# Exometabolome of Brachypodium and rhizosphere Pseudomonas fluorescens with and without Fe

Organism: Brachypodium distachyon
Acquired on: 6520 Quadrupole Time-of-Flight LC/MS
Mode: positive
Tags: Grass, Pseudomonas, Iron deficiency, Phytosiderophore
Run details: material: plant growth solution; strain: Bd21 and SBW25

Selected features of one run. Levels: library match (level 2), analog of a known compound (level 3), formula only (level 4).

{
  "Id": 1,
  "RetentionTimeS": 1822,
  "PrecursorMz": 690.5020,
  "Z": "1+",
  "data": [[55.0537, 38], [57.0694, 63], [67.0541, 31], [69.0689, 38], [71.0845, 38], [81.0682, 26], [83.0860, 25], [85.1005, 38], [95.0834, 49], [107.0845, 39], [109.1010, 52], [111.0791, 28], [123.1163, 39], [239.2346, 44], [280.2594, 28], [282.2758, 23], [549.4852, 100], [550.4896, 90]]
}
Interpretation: Lipid: PE 32:1 (C37H72NO8P, [M+H]+). Sum composition; the individual chains are not resolved.

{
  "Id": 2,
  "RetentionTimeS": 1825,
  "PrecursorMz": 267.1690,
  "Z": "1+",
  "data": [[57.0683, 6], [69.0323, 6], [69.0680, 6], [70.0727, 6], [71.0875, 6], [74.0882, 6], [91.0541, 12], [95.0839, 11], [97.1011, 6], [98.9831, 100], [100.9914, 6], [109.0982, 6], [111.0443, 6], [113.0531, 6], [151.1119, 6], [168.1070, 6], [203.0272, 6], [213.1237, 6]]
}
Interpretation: Main product ions: 213.1237 C8H22O4P+, 98.9831 H4O4P+, 97.1011 C7H13+, 95.0839 C7H11+, 91.0541 C7H7+, 69.0323 C4H5O+. Likely formula C12H27O4P ([M+H]+, ion C12H28O4P+). Likely class: Organic phosphoric acids and derivatives. Confidence 0.90.
Structure candidates for C12H27O4P [M+H]+, most likely first: Tributyl phosphate, CCCCOP(=O)(OCCCC)OCCCC: 0.09; butyl octyl hydrogen phosphate, CCCCCCCCOP(=O)(O)OCCCC: 0.03; something else: 0.88

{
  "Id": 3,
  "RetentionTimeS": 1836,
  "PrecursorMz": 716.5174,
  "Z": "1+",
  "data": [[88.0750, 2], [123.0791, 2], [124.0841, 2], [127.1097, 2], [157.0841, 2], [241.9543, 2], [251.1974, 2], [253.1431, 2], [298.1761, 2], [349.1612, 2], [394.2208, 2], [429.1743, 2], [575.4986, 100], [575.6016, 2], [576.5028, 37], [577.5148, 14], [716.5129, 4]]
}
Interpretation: [M+H]+ of PE 34:2, C39H74NO8P (rule-based lipid annotation).

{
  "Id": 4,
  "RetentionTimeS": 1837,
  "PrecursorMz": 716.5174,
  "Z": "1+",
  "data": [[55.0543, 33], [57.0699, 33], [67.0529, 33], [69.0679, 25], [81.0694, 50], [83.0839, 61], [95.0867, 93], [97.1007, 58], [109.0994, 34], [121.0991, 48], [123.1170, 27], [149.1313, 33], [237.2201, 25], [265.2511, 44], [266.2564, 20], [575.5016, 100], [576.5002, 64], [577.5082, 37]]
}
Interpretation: Fragment formulas: 575.5016 C37H67O4+, 83.0839 C6H11+. Fragments are those of a phosphatidylethanolamine. Mass fits PE 34:2, C39H74NO8P, as [M+H]+.

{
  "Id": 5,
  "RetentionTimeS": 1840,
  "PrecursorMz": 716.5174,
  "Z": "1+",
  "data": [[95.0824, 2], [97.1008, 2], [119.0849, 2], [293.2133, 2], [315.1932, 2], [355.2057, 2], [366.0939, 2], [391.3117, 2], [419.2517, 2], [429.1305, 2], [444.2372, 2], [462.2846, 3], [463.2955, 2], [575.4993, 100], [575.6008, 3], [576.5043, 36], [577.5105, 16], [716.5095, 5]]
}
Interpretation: [M+H]+ of PE 34:2, C39H74NO8P (rule-based lipid annotation).

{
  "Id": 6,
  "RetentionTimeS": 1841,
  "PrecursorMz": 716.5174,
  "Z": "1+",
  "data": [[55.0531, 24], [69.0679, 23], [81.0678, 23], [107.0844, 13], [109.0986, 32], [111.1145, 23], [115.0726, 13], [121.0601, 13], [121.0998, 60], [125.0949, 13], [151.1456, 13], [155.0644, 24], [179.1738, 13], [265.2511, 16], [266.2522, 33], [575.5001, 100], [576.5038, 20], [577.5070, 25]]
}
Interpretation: Main product ions: 575.5001 C37H67O4+, 265.2511 C18H33O+, 125.0949 C8H13O+, 121.0998 C9H13+, 107.0844 C8H11+, 55.0531 C4H7+. phosphatidylethanolamine; PE 34:2; C39H74NO8P; [M+H]+.

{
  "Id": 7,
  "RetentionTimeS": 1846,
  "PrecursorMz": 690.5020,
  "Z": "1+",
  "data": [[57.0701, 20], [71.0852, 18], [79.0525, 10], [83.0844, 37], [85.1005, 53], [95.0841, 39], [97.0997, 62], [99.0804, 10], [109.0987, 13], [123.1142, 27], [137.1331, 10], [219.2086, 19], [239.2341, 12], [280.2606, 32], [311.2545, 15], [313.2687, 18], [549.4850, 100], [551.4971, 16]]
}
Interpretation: [M+H]+ of PE 32:1, C37H72NO8P (rule-based lipid annotation).

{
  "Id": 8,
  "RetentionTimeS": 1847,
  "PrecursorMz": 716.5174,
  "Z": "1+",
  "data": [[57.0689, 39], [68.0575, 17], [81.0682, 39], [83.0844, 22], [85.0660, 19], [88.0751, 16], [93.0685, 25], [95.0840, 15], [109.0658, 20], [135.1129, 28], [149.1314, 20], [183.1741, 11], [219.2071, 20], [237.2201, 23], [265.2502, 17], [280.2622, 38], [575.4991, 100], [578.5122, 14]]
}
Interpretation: Lipid: PE 34:2 (C39H74NO8P, [M+H]+).

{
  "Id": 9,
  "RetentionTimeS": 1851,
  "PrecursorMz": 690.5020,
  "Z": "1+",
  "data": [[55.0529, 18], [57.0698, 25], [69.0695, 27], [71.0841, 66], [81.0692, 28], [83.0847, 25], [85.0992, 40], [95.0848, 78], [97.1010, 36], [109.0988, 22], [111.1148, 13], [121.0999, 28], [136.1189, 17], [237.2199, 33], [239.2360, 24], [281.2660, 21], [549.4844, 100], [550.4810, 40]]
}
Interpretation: Fragments: 550.4810 C34H64NO4+, 549.4844 C35H65O4+, 237.2199 C16H29O+, 97.1010 C7H13+, 95.0848 C7H11+, 71.0841 C5H11+. Level 3: PE 32:1 | C37H72NO8P | [M+H]+.

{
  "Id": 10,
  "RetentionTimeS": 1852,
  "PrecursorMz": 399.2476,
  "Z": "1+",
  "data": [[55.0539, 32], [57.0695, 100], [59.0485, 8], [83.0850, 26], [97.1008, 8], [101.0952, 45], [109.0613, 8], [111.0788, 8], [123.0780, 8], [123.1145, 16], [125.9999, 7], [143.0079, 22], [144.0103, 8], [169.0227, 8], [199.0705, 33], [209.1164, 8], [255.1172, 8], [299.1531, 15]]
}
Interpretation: [M+H]+ of C18H39O7P. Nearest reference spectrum Tri(butoxyethyl)phosphate, O(CCOCCCC)P(=O)(OCCOCCCC)OCCOCCCC; the fit is partial, so an isomer is as likely. Belongs to Organic acids and derivatives > Organic phosphoric acids and derivatives.

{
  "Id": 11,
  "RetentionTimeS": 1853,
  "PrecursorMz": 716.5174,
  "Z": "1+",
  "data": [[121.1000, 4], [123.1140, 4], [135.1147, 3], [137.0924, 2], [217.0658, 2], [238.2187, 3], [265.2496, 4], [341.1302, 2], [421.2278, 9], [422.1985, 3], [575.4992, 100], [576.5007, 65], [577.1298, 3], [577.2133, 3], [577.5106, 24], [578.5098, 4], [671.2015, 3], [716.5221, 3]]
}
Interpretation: Level 3: PE 34:2 | C39H74NO8P | [M+H]+.

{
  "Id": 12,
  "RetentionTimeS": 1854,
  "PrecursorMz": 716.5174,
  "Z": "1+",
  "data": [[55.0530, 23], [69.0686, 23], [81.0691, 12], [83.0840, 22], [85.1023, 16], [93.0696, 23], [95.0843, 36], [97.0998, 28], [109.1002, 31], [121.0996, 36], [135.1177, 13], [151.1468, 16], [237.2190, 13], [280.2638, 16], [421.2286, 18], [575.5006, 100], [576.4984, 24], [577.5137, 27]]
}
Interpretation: Assigned ions: 575.5006 C37H67O4+, 121.0996 C9H13+, 109.1002 C8H13+, 95.0843 C7H11+. Fragments are those of a phosphatidylethanolamine. Mass fits PE 34:2, C39H74NO8P, as [M+H]+. Sum composition; the individual chains are not resolved.

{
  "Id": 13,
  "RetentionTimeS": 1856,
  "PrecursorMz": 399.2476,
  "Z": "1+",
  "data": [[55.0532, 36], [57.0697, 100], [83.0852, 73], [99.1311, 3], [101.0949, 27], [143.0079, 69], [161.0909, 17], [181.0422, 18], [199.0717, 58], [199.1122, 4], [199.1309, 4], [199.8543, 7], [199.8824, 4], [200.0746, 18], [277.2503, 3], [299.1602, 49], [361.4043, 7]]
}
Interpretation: Tri(butoxyethyl)phosphate, CCCCOCCOP(=O)(OCCOCCCC)OCCOCCCC; C18H39O7P, [M+H]+. No standard was run. Likely class: Organic phosphoric acids and derivatives. Confidence 0.93.
Structure candidates for C18H39O7P [M+H]+, most likely first: Tri(butoxyethyl)phosphate, CCCCOCCOP(=O)(OCCOCCCC)OCCOCCCC: 0.93; something else: 0.07

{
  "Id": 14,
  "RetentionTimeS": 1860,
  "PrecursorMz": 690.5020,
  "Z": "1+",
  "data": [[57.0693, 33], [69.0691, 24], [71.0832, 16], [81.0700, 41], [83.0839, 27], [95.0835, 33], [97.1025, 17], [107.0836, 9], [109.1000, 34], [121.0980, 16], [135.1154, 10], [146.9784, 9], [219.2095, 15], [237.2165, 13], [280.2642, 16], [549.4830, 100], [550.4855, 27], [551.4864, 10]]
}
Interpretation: The ion is C37H73NO8P+. Likely class: Glycerophospholipids. Confidence 0.99.

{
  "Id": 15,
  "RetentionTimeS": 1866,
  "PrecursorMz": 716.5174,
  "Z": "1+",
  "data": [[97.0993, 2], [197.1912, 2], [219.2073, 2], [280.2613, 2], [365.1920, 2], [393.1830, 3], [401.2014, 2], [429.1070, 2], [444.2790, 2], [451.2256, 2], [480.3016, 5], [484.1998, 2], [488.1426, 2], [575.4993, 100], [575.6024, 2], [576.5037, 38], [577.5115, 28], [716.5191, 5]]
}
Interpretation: [M+H]+ of PE 34:2, C39H74NO8P (rule-based lipid annotation). Only the total of carbons and double bonds is known.

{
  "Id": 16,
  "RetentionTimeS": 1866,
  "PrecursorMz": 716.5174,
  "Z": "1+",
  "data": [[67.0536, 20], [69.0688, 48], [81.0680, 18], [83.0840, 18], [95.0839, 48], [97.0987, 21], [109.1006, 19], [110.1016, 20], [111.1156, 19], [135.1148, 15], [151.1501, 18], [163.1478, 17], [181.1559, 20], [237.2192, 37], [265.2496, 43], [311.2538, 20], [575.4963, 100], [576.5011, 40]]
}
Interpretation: phosphatidylethanolamine; PE 34:2; C39H74NO8P; [M+H]+.

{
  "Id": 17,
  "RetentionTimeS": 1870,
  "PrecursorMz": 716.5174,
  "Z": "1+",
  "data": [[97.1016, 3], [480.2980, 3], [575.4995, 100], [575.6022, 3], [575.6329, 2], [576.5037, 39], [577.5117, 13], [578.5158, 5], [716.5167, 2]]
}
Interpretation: phosphatidylethanolamine; PE 34:2; C39H74NO8P; [M+H]+.

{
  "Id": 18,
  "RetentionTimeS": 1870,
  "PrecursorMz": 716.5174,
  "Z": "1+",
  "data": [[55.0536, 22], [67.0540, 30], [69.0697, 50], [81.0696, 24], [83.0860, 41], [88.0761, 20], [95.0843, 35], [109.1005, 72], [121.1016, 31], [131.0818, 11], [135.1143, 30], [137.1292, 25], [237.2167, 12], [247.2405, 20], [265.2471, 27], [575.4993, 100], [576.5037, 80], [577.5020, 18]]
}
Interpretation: [M+H]+ of PE 34:2, C39H74NO8P (rule-based lipid annotation).

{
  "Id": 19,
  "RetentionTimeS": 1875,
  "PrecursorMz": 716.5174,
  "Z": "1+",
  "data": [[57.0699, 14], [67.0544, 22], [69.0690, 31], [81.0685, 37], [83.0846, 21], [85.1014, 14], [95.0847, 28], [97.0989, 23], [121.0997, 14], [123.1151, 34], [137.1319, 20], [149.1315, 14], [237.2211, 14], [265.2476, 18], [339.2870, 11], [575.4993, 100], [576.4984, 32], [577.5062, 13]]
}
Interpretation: Assigned ions: 575.4993 C37H67O4+, 123.1151 C9H15+, 95.0847 C7H11+, 81.0685 C6H9+, 69.0690 C5H9+, 67.0544 C5H7+. phosphatidylethanolamine; PE 34:2; C39H74NO8P; [M+H]+. Sum composition; the individual chains are not resolved.

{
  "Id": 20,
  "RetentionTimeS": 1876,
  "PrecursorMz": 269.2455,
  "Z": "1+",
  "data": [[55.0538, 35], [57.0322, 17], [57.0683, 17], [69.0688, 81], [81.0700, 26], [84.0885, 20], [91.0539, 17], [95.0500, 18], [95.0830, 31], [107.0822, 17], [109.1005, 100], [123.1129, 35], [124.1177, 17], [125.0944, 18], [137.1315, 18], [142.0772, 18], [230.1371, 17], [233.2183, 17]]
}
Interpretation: Peaks explained: 109.1005 C8H13+, 81.0700 C6H9+, 69.0688 C5H9+, 55.0538 C4H7+. The ion is C17H33O2+. Confidence 0.99.
